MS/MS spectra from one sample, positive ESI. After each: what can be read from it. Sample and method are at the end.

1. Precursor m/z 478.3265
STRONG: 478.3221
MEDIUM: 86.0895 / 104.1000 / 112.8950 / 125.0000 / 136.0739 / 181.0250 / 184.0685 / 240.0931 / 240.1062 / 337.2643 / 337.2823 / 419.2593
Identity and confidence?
Unassigned. Retention time: 3.0 min.

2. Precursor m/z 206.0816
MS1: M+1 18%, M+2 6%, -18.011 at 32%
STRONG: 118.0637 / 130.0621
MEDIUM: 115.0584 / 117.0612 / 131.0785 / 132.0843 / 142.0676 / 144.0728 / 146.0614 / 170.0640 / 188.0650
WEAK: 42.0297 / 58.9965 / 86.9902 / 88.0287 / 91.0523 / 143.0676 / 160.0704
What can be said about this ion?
Indolelactic acid, C11H11NO3, [M+H]+, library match (level 2). SMILES O=C(O)C(O)Cc1c[nH]c2ccccc12. Belongs to Organoheterocyclic compounds / Indoles and derivatives. Retention time: 3.0 min.
Peak assignments: 118.0637: C8H8N+ (piece *c1c[nH]c2ccccc12); 146.0614: C9H8NO+ loss of C2H4O2

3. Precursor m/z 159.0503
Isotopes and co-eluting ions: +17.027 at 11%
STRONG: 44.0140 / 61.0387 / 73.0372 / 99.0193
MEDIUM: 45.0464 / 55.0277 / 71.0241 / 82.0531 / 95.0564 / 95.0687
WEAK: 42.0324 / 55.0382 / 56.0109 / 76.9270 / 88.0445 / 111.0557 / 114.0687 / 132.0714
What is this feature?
C4H6N4O3, seen as [M+H]+. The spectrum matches Allantoin, C1(=O)NC(=O)NC1NC(N)=O (MSI level 2). Belongs to Organoheterocyclic compounds > Azoles. Retention time: 3.0 min.
Peak assignments: 44.0140: CH2NO+; 71.0241: C2H3N2O+ loss of C2H4N2O2; 99.0193: C3H3N2O2+ loss of CH4N2O

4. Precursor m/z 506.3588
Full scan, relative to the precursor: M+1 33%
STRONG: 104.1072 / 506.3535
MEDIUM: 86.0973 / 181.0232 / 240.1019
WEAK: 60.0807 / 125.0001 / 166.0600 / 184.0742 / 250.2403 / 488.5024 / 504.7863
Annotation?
C26H52NO6P, [M+H]+: LPC O-18:2 or an isomer (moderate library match). Belongs to ether lysophosphatidylcholine. Retention time: 3.0 min.
Peak assignments: 86.0973: C5H12N+; 104.1072: C5H14NO+; 125.0001: C2H6O4P+

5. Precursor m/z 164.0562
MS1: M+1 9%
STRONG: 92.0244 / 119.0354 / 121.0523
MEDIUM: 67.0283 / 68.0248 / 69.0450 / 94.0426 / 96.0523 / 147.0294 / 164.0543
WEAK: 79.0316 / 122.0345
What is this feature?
C6H5N5O, [M+H]+: Pterin or an isomer (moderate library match). N=c1nc(O)c2nccnc2[nH]1. Compound class: Organoheterocyclic compounds / Pteridines and derivatives. Retention time: 3.0 min.
Peak assignments: 69.0450: C3H5N2+ loss of C3HN3O; 92.0244: C4H2N3+ loss of C2H4N2O; 119.0354: C5H3N4+ loss of CH3NO

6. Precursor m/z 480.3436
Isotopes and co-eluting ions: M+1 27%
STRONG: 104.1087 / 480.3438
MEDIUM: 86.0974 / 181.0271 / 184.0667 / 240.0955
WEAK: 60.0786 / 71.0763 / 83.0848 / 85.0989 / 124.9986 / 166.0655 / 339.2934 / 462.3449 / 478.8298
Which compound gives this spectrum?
[M+H]+ of LPC O-16:1, C24H50NO6P; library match, given at the level the spectrum supports. Belongs to ether lysophosphatidylcholine. Retention time: 3.0 min.
Peak assignments: 86.0974: C5H12N+; 124.9986: C2H6O4P+; 480.3438: precursor

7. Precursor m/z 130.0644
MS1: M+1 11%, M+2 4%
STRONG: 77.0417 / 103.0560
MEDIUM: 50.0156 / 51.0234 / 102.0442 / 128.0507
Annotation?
The ion is best explained as C9H8N+. Retention time: 3.1 min.
Peak assignments: 51.0234: C4H3+ loss of C5H5N

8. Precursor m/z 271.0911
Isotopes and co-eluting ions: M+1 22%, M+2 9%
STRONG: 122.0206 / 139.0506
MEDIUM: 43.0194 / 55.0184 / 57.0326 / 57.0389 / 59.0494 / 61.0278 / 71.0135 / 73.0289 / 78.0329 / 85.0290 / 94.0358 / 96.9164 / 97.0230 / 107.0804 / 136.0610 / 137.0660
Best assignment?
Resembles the [M]+ spectrum of Nicotinamide riboside (NC(=O)c1ccc[n+](C2OC(CO)C(O)C2O)c1, m/z 255.0975); the precursor differs by +O. Ion formula C11H15N2O6+. Likely change: an extra oxygen (hydroxylated or oxidized form). The formula is firmer than the structure. Retention time: 3.1 min.
Peak assignments: 55.0184: C3H3O+; 57.0326: C3H5O+; 61.0278: C2H5O2+; 71.0135: C3H3O2+; 73.0289: C3H5O2+; 78.0329: C5H4N+; 85.0290: C4H5O2+; 139.0506: C6H7N2O2+

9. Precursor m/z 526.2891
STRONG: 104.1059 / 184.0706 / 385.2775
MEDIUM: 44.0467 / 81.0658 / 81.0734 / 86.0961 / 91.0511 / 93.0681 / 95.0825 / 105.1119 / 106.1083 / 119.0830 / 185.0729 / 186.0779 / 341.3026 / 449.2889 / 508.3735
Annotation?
Ion formula C27H45NO7P+; adduct and structure open. Class: Glycerophospholipids. (p = 0.96). Retention time: 3.1 min.
Peak assignments: 86.0961: C5H12N+; 104.1059: C5H14NO+; 341.3026: C21H41O3+

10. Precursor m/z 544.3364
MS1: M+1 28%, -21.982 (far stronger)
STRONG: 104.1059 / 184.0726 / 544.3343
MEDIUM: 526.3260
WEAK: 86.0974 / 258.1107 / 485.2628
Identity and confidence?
Ion formula C26H52NNaO7P+; adduct and structure open. Class: Glycerophospholipids. This ion alone may not settle the call. (p = 0.98). Retention time: 3.1 min.
Peak assignments: 104.1059: C5H14NO+; 526.3260: C26H50NNaO6P+ loss of H2O; 544.3343: precursor

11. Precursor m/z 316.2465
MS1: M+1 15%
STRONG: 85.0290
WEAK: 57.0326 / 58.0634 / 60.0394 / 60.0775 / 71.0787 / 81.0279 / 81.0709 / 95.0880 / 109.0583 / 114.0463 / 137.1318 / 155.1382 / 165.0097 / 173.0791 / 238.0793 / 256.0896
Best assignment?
Ion formula C17H34NO4+; adduct and structure open. Class: Fatty Acyls. (p = 1.00). Retention time: 3.1 min.
Peak assignments: 81.0709: C6H9+; 85.0290: C4H5O2+

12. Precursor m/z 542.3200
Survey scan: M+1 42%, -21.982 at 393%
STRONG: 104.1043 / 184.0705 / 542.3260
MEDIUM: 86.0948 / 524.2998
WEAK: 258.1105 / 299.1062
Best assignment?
Ion formula C26H50NNaO7P+; adduct and structure open. Class: Glycerophospholipids. This ion alone may not settle the call. (p = 0.98). Retention time: 3.1 min.
Peak assignments: 86.0948: C5H12N+; 542.3260: precursor

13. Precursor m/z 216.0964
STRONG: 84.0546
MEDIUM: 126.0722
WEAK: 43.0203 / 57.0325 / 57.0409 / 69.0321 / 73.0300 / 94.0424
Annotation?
Likely formula C8H13N3O4 ([M+H]+, ion C8H14N3O4+). (p = 0.94). Retention time: 3.1 min.
Peak assignments: 84.0546: C3H6N3+
Possible structures for C8H13N3O4 [M+H]+ (probability): 5-aminoimidazole ribonucleoside, Nc1cncn1C1OC(CO)C(O)C1O, p=0.10; 2-(hydroxymethyl)-5-(1H-1,2,4-triazin-2-yl)oxolane-3,4-diol, OCC1OC(N2C=NC=CN2)C(O)C1O, p=0.09; Nc1cn(C2OC(CO)C(O)C2O)cn1 (in silico), p=0.04; other, p=0.77

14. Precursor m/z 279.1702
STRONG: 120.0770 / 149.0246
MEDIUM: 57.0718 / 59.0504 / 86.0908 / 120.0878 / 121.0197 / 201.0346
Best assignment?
Likely formula C15H22N2O3 ([M+H]+, ion C15H23N2O3+). Class: Carboxylic acids and derivatives. (p = 0.94). Retention time: 3.2 min.
Peak assignments: 59.0504: C3H7O+; 149.0246: C8H5O3+
Possible structures for C15H22N2O3 [M+H]+ (probability): H-Leu-Phe-OH, CC(C)CC(N)C(=O)NC(Cc1ccccc1)C(=O)O, p=0.05; H-Phe-Leu-OH, CC(C)CC(NC(=O)C(N)Cc1ccccc1)C(=O)O, p=0.05; other, p=0.90

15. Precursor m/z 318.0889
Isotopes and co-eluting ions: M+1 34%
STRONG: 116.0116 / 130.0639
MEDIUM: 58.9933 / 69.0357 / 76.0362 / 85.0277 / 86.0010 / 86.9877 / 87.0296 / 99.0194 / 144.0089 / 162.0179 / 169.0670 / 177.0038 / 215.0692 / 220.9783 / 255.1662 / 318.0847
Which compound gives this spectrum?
No confident match or formula. Retention time: 3.2 min.

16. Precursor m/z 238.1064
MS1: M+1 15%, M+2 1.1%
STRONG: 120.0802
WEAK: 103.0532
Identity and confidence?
Likely formula C12H15NO4 ([M+H]+, ion C12H16NO4+). Class: Carboxylic acids and derivatives. (p = 0.99). Retention time: 3.2 min.
Peak assignments: 103.0532: C8H7+; 120.0802: C8H10N+

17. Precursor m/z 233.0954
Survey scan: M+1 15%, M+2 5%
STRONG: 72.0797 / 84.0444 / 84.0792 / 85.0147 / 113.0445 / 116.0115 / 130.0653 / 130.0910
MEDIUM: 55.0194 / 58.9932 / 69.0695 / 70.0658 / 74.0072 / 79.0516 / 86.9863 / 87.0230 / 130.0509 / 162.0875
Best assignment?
Likely formula C9H16N2O3S ([M+H]+, ion C9H17N2O3S+). Class: Carboxylic acids and derivatives. (p = 0.90). Retention time: 3.2 min.
Peak assignments: 55.0194: C3H3O+; 69.0695: C5H9+; 70.0658: C4H8N+; 72.0797: C4H10N+; 74.0072: C2H4NS+; 84.0444: C4H6NO+; 84.0792: C5H10N+; 130.0509: C5H8NO3+; 130.0653: C9H8N+
Possible structures for C9H16N2O3S [M+H]+ (probability): CCCC1NC(C(=O)NCC(=O)O)CS1 (in silico), p=0.11; CC(C)C1NC(C(=O)NCC(=O)O)CS1 (in silico), p=0.04; other, p=0.85

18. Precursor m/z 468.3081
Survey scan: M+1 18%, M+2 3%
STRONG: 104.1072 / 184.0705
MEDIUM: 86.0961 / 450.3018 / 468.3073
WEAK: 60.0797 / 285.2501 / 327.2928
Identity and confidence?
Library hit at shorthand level: LPC 14:0 | C22H47NO7P | [M]+. The spectrum gives chain length, not branching or attachment site. (lysophosphatidylcholine). Retention time: 3.2 min.
Peak assignments: 60.0797: C3H10N+; 86.0961: C5H12N+; 104.1072: C5H14NO+; 450.3018: C22H45NO6P+ loss of H2O; 468.3073: precursor

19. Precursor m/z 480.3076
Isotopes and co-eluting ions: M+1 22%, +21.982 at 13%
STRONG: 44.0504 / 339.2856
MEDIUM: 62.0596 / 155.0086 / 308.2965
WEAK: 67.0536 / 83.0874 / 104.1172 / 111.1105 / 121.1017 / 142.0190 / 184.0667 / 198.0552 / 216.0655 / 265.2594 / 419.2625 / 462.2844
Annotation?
Fragments are those of a lysophosphatidylethanolamine. Mass fits LPE 18:1, C23H46NO7P, as [M+H]+. Retention time: 3.2 min.
Peak assignments: 44.0504: C2H6N+; 62.0596: C2H8NO+; 308.2965: C20H38NO+

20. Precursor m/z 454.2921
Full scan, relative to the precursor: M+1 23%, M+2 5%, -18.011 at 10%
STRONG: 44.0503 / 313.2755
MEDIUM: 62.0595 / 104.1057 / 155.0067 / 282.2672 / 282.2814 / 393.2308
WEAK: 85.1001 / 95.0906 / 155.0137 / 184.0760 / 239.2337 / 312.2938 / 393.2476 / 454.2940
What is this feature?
Lipid: LPE 16:0 (C21H44NO7P, [M+H]+). The spectrum gives chain length, not branching or attachment site. Retention time: 3.3 min.
Peak assignments: 44.0503: C2H6N+; 62.0595: C2H8NO+; 282.2814: C18H36NO+; 313.2755: C19H37O3+; 454.2940: precursor

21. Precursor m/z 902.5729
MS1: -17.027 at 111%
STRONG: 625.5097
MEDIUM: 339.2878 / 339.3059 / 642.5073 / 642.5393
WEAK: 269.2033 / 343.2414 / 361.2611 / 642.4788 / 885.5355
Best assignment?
Likely formula C47H81O13P ([M+NH4]+, ion C47H85NO13P+). Class: Glycerophospholipids. (p = 0.96). Retention time: 3.3 min.
Peak assignments: 339.2878: C21H39O3+; 339.3059: C25H39+

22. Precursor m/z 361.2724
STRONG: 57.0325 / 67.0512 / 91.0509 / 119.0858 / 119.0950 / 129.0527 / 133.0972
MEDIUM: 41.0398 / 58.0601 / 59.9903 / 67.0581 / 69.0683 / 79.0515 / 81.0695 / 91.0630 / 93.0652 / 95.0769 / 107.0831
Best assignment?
Ion formula C21H38NaO3+; adduct and structure open. This ion alone may not settle the call. (p = 0.97). Retention time: 3.3 min.
Peak assignments: 41.0398: C3H5+; 57.0325: C3H5O+; 69.0683: C5H9+; 81.0695: C6H9+; 119.0858: C9H11+; 129.0527: C4H10NaO3+

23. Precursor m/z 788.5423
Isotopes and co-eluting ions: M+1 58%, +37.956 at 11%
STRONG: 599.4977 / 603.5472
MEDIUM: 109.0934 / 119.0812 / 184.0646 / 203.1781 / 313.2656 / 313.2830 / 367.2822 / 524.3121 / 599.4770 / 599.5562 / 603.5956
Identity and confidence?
PG 36:4, C42H75O10P, [M+NH4]+; phosphatidylglycerol (or its isomer BMP) by its class-specific fragments. Sum composition; the individual chains are not resolved. Retention time: 3.3 min.
Peak assignments: 203.1781: C15H23+; 367.2822: C22H39O4+; 599.4770: C35H68O5P+; 603.5472: C36H76O4P+

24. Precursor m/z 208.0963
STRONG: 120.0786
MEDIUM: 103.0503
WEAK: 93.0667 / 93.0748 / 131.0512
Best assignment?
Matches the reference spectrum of N-acetylphenylalanine. Formula C11H13NO3, ion [M+H]+, structure CC(=O)NC(Cc1ccccc1)C(=O)O. Class: Organic acids and derivatives > Carboxylic acids and derivatives. Retention time: 3.4 min.

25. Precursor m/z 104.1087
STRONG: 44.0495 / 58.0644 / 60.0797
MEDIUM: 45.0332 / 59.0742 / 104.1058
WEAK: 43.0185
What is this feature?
Ion formula C5H14NO+; adduct and structure open. Class: Organonitrogen compounds. (p = 0.92). Retention time: 3.5 min.
Peak assignments: 44.0495: C2H6N+ loss of C3H8O; 45.0332: C2H5O+ loss of C3H9N; 58.0644: C3H8N+ loss of C2H6O; 60.0797: C3H10N+ loss of C2H4O; 104.1058: precursor

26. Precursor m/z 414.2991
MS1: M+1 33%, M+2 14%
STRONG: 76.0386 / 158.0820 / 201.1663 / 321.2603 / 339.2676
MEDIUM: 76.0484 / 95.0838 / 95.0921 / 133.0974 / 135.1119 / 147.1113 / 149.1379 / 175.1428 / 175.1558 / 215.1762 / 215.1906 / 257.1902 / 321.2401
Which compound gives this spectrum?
Ion formula C26H40NO3+; adduct and structure open. Class: Steroids and steroid derivatives. (p = 0.94). Retention time: 3.6 min.
Peak assignments: 76.0386: C2H6NO2+; 95.0838: C7H11+; 158.0820: C7H12NO3+; 257.1902: C18H25O+; 321.2401: C20H33O3+ loss of C6H7N; 321.2603: C24H33+ loss of C2H7NO3; 339.2676: C24H35O+ loss of C2H5NO2
Possible structures for C26H41NO4 [M+H-H2O]+ (probability): CC(CCC(=O)NCC(=O)O)C1CCC2C3CC=C4CC(O)CCC4(C)C3CCC12C, p=0.39; other, p=0.61

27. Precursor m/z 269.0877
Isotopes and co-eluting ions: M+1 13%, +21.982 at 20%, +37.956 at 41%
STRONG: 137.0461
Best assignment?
Ion formula C10H13N4O5+; adduct and structure open. (p = 0.92). Retention time: 3.6 min.
Peak assignments: 137.0461: C5H5N4O+
Possible structures for C10H12N4O5 [M+H]+ (probability): Inosine, O=c1nc[nH]c2c1ncn2C1OC(CO)C(O)C1O, p=0.34; Allopurinol riboside, OCC1OC(n2ncc3c(O)ncnc32)C(O)C1O, p=0.06; other, p=0.60

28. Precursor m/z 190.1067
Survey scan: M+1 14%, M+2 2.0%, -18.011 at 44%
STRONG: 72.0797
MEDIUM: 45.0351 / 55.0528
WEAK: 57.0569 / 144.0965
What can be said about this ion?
Ion formula C8H16NO4+; adduct and structure open. Class: Carboxylic acids and derivatives. (p = 1.00). Retention time: 3.6 min.
Peak assignments: 55.0528: C4H7+; 72.0797: C4H10N+

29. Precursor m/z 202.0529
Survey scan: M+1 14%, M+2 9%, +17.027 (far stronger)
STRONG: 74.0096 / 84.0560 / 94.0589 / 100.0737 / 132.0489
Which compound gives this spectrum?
Ion formula C8H12NO3S+; adduct and structure open. This ion alone may not settle the call. (p = 0.95). Retention time: 3.6 min.
Peak assignments: 132.0489: C5H10NOS+ loss of C3H2O2

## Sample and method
Organism: Homo sapiens
Mass spectrometer: ABI Sciex 6600 TripleTOF
Run details: genotype: circLARP2 knockout; material: Cultured cells; strain: PLC/PRF/5 (PLC) hepatocellular carcinoma cell line; chromatography: HILIC; ACQUITY UPLC BEH Amide (100 x 2.1mm,1.7um)
Title: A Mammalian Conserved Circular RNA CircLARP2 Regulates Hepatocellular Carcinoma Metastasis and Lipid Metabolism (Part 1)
